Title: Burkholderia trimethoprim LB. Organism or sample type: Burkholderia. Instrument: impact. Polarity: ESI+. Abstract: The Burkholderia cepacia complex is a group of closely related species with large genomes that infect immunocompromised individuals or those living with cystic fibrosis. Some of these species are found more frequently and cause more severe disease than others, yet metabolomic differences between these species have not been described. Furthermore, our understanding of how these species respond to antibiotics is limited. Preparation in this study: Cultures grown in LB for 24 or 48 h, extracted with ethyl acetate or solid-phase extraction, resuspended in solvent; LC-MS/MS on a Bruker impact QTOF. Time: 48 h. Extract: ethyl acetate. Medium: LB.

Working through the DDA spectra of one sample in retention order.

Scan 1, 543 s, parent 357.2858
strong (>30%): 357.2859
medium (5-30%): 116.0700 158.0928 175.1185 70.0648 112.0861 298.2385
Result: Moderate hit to Arg-C12:0, CCCCCCCCCCCC(=O)NC(CCCN=C(N)N)C(=O)O; C18H36N4O3 as [M+H]+. The formula is firmer than the structure. Branching and double-bond position are not determined by this spectrum.

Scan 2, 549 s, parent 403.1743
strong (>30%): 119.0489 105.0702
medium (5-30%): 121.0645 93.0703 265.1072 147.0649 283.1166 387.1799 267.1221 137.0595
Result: Main product ions: 121.0645 C8H9O+, 119.0489 C8H7O+, 105.0702 C8H9+, 93.0703 C7H9+. Likely formula C22H26O7 ([M+H]+, ion C22H27O7+). Estimated probability 0.96.
Possible structures for C22H26O7 [M+H]+ (probability): Cc1ccc(C2OC3COC(c4ccc(CO)cc4)OC3C(C(O)CO)O2)cc1 (in silico), p=0.06; Cc1ccc(C2OCC3OC(c4ccc(CO)cc4)OC(C(O)CO)C3O2)cc1 (in silico), p=0.04; Cc1ccc(C(=O)OCC(O)C(O)C(O)C2COC(c3ccc(C)cc3)O2)cc1 (in silico), p=0.04; something else, p=0.86

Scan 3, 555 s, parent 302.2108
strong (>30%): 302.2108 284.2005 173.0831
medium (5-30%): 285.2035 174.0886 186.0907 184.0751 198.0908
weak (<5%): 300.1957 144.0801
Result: Likely formula C19H27NO2 ([M+H]+, ion C19H28NO2+). Class: Quinolines and derivatives. Estimated probability 1.00.
Possible structures for C19H27NO2 [M+H]+ (probability): CCCCCCCCCc1c(C)c(O)c2ccccc2[n+]1[O-], p=0.26; Cc1c(CCCCCCCCCO)[nH]c2ccccc2c1=O (in silico), p=0.04; something else, p=0.70

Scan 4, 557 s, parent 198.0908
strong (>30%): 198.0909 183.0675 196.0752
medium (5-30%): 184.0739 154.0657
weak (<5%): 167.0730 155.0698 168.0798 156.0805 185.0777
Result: Fragment formulas: 168.0798 C12H10N+, 156.0805 C11H10N+, 154.0657 C11H8N+. The ion is C13H12NO+. Estimated probability 1.00.

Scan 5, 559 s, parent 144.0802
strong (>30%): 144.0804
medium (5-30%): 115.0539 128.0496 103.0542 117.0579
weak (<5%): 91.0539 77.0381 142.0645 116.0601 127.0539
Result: The ion is C10H10N+. Class: Indoles and derivatives. Estimated probability 1.00.

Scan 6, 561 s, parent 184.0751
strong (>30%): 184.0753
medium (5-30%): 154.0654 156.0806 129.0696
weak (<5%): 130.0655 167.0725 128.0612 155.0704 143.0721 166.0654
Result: The ion is C12H10NO+. Estimated probability 1.00.

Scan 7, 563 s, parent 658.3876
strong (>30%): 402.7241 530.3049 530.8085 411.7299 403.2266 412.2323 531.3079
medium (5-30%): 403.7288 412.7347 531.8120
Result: No annotation.

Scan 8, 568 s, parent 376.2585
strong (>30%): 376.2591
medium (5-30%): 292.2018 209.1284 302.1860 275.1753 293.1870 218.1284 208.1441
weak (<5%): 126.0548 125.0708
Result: Assigned ions: 302.1860 C17H24N3O2+, 292.2018 C16H26N3O2+, 275.1753 C16H23N2O2+, 209.1284 C11H17N2O2+. The ion is C21H34N3O3+. Estimated probability 0.94.

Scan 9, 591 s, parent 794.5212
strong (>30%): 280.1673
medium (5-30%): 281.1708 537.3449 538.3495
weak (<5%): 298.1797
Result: Unassigned.

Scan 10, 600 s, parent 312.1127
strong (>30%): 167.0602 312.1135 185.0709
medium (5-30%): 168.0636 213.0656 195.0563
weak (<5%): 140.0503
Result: Likely formula C20H13N3O ([M+H]+, ion C20H14N3O+). Estimated probability 0.99.
Possible structures for C20H13N3O [M+H]+ (probability): (1H-Indol-3-yl)(9H-pyrido[3,4-b]indol-1-yl)methanone, O=C(c1c[nH]c2ccccc12)c1nccc2c1[nH]c1ccccc12, p=0.50; Marinoquinoline F, O=C(c1c[nH]c2ccccc12)c1nc2ccccc2c2cc[nH]c12, p=0.12; something else, p=0.38

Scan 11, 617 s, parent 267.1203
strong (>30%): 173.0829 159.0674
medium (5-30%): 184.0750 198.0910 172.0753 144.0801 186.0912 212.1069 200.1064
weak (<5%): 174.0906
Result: No annotation.

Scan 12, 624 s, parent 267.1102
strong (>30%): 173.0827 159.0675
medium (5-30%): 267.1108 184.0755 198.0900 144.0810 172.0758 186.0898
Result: No annotation.

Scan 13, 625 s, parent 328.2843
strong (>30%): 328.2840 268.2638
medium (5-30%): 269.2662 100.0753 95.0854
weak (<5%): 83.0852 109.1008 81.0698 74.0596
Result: The ion is C19H38NO3+. Estimated probability 1.00.

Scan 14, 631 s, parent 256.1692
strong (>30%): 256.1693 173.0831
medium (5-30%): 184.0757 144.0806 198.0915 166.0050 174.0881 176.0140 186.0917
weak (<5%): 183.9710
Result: Assigned ions: 198.0915 C13H12NO+, 186.0917 C12H12NO+, 184.0757 C12H10NO+, 144.0806 C10H10N+. The ion is C17H22NO+. Class: Quinolines and derivatives. Estimated probability 1.00.

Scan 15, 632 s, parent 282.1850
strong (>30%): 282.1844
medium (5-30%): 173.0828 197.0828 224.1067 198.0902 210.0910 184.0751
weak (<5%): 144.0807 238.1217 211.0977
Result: Fragment formulas: 224.1067 C15H14NO+, 210.0910 C14H12NO+, 198.0902 C13H12NO+. Level 4: C19H23NO | [M+H]+.

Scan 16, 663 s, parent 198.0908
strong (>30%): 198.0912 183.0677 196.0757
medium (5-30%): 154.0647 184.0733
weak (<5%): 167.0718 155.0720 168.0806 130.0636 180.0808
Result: The ion is C13H12NO+. Estimated probability 1.00.

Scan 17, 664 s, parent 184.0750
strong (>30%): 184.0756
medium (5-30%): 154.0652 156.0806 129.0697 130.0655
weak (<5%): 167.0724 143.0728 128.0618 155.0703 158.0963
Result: Fragments: 156.0806 C11H10N+, 154.0652 C11H8N+, 130.0655 C9H8N+, 129.0697 C10H9+. The ion is C12H10NO+. Estimated probability 1.00.

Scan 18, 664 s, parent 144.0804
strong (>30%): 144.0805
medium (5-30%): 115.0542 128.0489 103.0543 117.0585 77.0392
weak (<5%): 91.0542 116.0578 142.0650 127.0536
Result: Assigned ions: 128.0489 C9H6N+, 127.0536 C10H7+, 115.0542 C9H7+, 103.0543 C8H7+, 91.0542 C7H7+, 77.0392 C6H5+. The ion is C10H10N+. Class: Indoles and derivatives. Estimated probability 1.00.

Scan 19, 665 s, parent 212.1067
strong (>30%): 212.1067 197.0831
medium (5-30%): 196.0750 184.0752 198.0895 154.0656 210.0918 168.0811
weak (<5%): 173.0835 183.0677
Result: Fragments: 196.0750 C13H10NO+, 184.0752 C12H10NO+, 154.0656 C11H8N+. C14H14NO+ fits the precursor and fragments; [M+H]+ of C14H13NO. Structure not assigned.

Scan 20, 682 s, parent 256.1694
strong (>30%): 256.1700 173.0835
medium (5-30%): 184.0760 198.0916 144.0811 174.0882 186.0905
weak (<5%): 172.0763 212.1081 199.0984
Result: The ion is C17H22NO+. Class: Quinolines and derivatives. Estimated probability 1.00.

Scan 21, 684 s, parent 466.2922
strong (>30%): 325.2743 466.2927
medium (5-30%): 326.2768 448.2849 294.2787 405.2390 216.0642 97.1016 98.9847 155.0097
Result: Peaks explained: 405.2390 C20H38O6P+, 325.2743 C20H37O3+, 294.2787 C19H36NO+, 97.1016 C7H13+. Level 3: LPE 17:1 | C22H44NO7P | [M+H]+.

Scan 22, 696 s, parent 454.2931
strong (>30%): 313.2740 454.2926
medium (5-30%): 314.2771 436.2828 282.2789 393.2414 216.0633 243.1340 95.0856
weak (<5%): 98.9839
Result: LPE 16:0, C21H44NO7P, [M+H]+; lysophosphatidylethanolamine by its class-specific fragments.

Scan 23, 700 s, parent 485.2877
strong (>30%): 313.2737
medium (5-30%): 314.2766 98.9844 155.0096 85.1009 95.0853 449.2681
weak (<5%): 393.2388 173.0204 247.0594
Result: [M+H]+ of C22H45O9P. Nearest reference: LPG 16:0; the fit is partial. The spectrum gives chain length, not branching or attachment site. Compound class: lysophosphatidylglycerol.

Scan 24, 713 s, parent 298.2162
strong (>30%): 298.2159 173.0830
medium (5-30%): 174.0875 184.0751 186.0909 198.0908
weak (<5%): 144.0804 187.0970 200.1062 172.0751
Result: Fragment formulas: 198.0908 C13H12NO+, 186.0909 C12H12NO+, 184.0751 C12H10NO+, 144.0804 C10H10N+. Likely formula C20H27NO ([M+H]+, ion C20H28NO+). Class: Quinolines and derivatives. Estimated probability 0.97.
Possible structures for C20H27NO [M+H]+ (probability): 2-dec-2-enyl-3-methyl-1H-quinolin-4-one, CCCCCCCC=CCc1[nH]c2ccccc2c(=O)c1C (in silico), p=0.08; 3-ethyl-2-non-2-enyl-1H-quinolin-4-one, CCCCCCC=CCc1[nH]c2ccccc2c(=O)c1CC, p=0.07; 1,3-dimethyl-2-[(E)-non-2-enyl]quinolin-4-one, CCCCCCC=CCc1c(C)c(=O)c2ccccc2n1C, p=0.04; something else, p=0.81

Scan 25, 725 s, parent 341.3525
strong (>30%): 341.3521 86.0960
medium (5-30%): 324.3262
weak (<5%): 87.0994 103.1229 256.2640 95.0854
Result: Fragment formulas: 324.3262 C21H42NO+, 103.1229 C5H15N2+, 86.0960 C5H12N+. Likely formula C21H44N2O ([M+H]+, ion C21H45N2O+). Class: Fatty Acyls. Estimated probability 0.99.
Possible structures for C21H44N2O [M+H]+ (probability): N-(5-aminopentyl)hexadecanamide, CCCCCCCCCCCCCCCC(=O)NCCCCCN (in silico), p=0.11; something else, p=0.89

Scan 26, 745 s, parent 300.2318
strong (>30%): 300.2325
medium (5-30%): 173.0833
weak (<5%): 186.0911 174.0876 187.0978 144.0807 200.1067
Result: Likely formula C20H29NO ([M+H]+, ion C20H30NO+). Class: Quinolines and derivatives. Estimated probability 0.95.
Possible structures for C20H29NO [M+H]+ (probability): 2-decyl-3-methyl-1H-quinolin-4-one, CCCCCCCCCCc1[nH]c2ccccc2c(=O)c1C (in silico), p=0.19; 2-Undecyl-4(1H)-quinolinone, CCCCCCCCCCCc1cc(=O)c2ccccc2[nH]1, p=0.04; CCCCCCCCCCc1cc(OC)c2ccccc2n1, p=0.04; 2-(6,7-dimethyloctyl)-3-methyl-1H-quinolin-4-one, Cc1c(CCCCCC(C)C(C)C)[nH]c2ccccc2c1=O, p=0.04; 1-methyl-2-n-decylquinolin-4(1h)-one, CCCCCCCCCCc1cc(=O)c2ccccc2n1C, p=0.03; something else, p=0.66

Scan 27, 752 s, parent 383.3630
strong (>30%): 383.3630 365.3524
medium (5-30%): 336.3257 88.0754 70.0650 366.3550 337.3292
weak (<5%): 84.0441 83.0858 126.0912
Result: Peaks explained: 365.3524 C23H45N2O+, 336.3257 C22H42NO+, 88.0754 C4H10NO+. Likely formula C23H46N2O2 ([M+H]+, ion C23H47N2O2+). Estimated probability 0.93.

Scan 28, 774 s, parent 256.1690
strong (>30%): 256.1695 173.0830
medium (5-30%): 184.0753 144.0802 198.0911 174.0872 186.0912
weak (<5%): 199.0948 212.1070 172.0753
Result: C17H21NO, seen as [M+H]+. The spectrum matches 2-(2-Heptenyl)-3-methyl-4-quinolinol, CCCCC=CCc1[nH]c2ccccc2c(=O)c1C (MSI level 2). Regioisomers cannot be ruled out by MS2.

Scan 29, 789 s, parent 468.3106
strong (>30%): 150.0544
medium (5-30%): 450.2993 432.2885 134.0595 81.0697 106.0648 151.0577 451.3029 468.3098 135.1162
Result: Fragments: 450.2993 C29H40NO3+, 432.2885 C29H38NO2+, 150.0544 C8H8NO2+, 134.0595 C8H8NO+, 106.0648 C7H8N+, 81.0697 C6H9+. The ion is C29H42NO4+. Class: Prenol lipids. Estimated probability 0.99.

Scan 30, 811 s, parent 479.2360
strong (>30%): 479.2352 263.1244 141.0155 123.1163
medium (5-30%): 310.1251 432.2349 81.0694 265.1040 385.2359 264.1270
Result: Likely formula C22H36N2O8 ([M+Na]+, ion C22H36N2NaO8+). Class: Prenol lipids. Estimated probability 0.93.

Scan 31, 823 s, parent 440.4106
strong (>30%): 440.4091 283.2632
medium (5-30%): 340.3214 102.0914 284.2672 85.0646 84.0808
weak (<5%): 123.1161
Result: Likely formula C27H53NO3 ([M+H]+, ion C27H54NO3+). Estimated probability 0.95.
Possible structures for C27H53NO3 [M+H]+ (probability): CCCCCCCCCCCCCCCC(=O)OCCN1C(C)(C)CC(O)CC1(C)C (in silico), p=0.20; something else, p=0.80

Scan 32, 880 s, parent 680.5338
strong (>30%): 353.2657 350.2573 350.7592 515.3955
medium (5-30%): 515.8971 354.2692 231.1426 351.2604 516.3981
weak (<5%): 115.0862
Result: Not annotated.

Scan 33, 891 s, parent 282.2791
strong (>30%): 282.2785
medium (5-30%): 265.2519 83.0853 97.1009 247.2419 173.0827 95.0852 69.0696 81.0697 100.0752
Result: FA 18:1 amide, C18H35NO, [M+H]+ (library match). Double-bond position and branching are not determined.

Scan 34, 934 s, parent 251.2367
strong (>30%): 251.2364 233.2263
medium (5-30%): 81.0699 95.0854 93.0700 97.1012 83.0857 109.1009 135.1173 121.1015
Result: Peaks explained: 233.2263 C17H29+, 95.0854 C7H11+, 93.0700 C7H9+, 81.0699 C6H9+. The ion is C17H31O+. Estimated probability 1.00.

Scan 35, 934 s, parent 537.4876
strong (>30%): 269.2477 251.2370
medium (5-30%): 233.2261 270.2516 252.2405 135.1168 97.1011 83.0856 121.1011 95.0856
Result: The ion is C34H65O4+. Class: Fatty Acyls. Estimated probability 1.00.

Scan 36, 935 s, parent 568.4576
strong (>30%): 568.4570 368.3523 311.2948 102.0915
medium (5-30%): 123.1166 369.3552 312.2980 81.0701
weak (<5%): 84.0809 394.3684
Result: Main product ions: 368.3523 C23H46NO2+, 311.2948 C20H39O2+. Likely formula C33H61NO6 ([M+H]+, ion C33H62NO6+). Class: Fatty Acyls. Estimated probability 0.97.
Possible structures for C33H61NO6 [M+H]+ (probability): CCCCCCCCCCCCCCCCCC(=O)OCCN1C(C)(C)CC(OC(=O)CCC(=O)O)CC1(C)C (in silico), p=0.22; something else, p=0.78

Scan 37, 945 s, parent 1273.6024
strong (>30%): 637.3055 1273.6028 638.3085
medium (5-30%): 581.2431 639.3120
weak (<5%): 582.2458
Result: Unknown.

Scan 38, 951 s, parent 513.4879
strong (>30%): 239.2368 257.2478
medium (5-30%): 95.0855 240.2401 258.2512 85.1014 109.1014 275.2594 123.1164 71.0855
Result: Peaks explained: 257.2478 C16H33O2+, 239.2368 C16H31O+, 95.0855 C7H11+, 85.1014 C6H13+. The ion is C32H65O4+. Class: Fatty Acyls. Estimated probability 1.00.
